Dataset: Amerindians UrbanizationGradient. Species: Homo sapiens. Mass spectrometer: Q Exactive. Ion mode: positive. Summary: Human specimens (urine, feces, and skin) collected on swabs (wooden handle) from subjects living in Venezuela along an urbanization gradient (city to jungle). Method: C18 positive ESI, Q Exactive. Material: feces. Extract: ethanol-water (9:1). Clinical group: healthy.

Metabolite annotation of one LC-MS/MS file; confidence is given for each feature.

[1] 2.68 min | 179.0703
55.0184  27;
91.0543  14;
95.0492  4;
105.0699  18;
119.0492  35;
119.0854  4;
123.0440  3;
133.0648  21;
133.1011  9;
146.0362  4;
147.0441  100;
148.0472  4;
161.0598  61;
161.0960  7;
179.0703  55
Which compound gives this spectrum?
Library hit: Coniferyl aldehyde; C10H10O3; [M+H]+; COc1cc(C=CC=O)ccc1O.
Annotated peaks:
179.0703 C10H11O3+ (precursor)
161.0598 C10H9O2+ (loss of H2O)
147.0441 C9H7O2+ coumaroyl acylium
133.0648 C9H9O+ (loss of CH2O2)
123.0440 C7H7O2+ (piece *c1ccc(O)c(OC)c1)
119.0492 C8H7O+ (loss of C2H4O2)
105.0699 C8H9+ (loss of C2H2O3)
95.0492 C6H7O+ (loss of C4H4O2)
91.0543 C7H7+ benzyl/tropylium
55.0184 C3H3O+ (loss of C7H8O2)

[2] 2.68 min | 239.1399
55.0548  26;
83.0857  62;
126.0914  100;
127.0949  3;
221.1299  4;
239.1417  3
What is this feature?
Ion formula C12H19N2O3+; adduct and structure open. Confidence 0.99.
Annotated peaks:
239.1417 C12H19N2O3+ (precursor)
126.0914 C7H12NO+ (loss of C5H7NO2)
83.0857 C6H11+ (loss of C6H8N2O3)
55.0548 C4H7+ (loss of C8H12N2O3)

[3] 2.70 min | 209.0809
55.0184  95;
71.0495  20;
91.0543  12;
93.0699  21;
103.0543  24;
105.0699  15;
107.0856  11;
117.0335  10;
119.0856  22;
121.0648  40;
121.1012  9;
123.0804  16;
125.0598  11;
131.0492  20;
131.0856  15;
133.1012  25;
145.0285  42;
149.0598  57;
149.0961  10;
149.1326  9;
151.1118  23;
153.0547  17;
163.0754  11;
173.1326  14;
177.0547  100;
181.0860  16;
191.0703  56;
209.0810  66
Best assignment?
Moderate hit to Sinapaldehyde, C(=O)C=Cc1cc(OC)c(O)c(OC)c1; C11H12O4 as [M+H]+. The formula is firmer than the structure.
Annotated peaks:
209.0810 C11H13O4+ (precursor)
191.0703 C11H11O3+ (loss of H2O)
177.0547 C10H9O3+ (loss of CH4O)
153.0547 C8H9O3+ (loss of C3H4O)
149.0598 C9H9O2+ (loss of C2H4O2)
145.0285 C9H5O2+ (loss of C2H8O2)
131.0492 C9H7O+ (loss of C2H6O3)
121.0648 C8H9O+ (loss of C3H4O3)
117.0335 C8H5O+ (loss of C3H8O3)
103.0543 C8H7+ (loss of C3H6O4)
93.0699 C7H9+ (loss of C4H4O4)
91.0543 C7H7+ (loss of C4H6O4)
55.0184 C3H3O+ (loss of C8H10O3)

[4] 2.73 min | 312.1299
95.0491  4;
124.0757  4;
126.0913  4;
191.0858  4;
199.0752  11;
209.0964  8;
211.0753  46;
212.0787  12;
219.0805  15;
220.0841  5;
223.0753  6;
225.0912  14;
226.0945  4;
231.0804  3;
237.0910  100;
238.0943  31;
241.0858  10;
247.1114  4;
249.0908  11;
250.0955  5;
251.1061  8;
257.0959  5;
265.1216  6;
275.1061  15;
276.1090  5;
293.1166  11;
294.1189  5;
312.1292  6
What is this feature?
Not annotated.

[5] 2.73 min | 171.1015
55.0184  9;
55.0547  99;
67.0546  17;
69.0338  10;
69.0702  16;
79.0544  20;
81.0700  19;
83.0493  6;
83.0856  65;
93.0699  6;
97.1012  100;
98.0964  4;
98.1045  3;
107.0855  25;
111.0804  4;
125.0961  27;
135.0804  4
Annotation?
Ion formula C9H15O3+; adduct and structure open. Class: Lactones. Confidence 1.00.
Annotated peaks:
125.0961 C8H13O+ (loss of CH2O2)
107.0855 C8H11+ (loss of CH2O2 + H2O)
97.1012 C7H13+ (loss of C2H2O3)
93.0699 C7H9+ (loss of C2H6O3)
83.0856 C6H11+ (loss of C3H4O3)
83.0493 C5H7O+ (loss of C4H8O2)
81.0700 C6H9+ (loss of C3H6O3)
79.0544 C6H7+ (loss of C3H8O3)
69.0702 C5H9+ (loss of C4H6O3)
69.0338 C4H5O+ (loss of C5H10O2)
67.0546 C5H7+ (loss of C4H8O3)
55.0547 C4H7+ (loss of C5H8O3)
55.0184 C3H3O+ (loss of C6H12O2)
